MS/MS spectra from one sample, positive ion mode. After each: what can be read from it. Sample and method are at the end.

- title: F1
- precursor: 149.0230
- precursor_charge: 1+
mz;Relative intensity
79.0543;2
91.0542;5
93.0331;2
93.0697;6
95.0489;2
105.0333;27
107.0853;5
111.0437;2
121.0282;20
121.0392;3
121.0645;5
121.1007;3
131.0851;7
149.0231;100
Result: Fragments: 121.0282 C7H5O2+, 105.0333 C7H5O+, 93.0331 C6H5O+. Composition C8H5O3+; not identified further. Observed at 1.9 min.

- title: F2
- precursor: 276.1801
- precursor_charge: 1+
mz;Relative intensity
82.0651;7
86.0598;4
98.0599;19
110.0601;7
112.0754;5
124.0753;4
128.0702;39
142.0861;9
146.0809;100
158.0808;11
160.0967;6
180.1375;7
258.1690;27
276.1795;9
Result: Composition C13H26NO5+; not identified further. Observed at 1.9 min.

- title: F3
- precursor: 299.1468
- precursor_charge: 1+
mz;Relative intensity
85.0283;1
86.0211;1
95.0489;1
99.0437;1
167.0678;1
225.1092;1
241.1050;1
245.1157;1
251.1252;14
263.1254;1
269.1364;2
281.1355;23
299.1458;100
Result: Likely formula C13H24O6 ([M+Na]+, ion C13H24NaO6+). Observed at 1.9 min.

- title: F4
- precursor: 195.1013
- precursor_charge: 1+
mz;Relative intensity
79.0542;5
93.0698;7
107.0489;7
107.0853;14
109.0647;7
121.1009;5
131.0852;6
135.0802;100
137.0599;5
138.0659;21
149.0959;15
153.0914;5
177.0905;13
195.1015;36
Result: Composition C11H15O3+; not identified further. Observed at 1.9 min.

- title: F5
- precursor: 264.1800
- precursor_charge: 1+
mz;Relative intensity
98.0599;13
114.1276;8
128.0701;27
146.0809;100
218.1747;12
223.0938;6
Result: Best ion formula, uncertain: C12H26NO5+. Observed at 1.9 min.

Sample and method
Species named by the depositors: Homo sapiens
Acquired on: Q Exactive
Sample: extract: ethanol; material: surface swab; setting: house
Study: Homechem LCMS data
Repository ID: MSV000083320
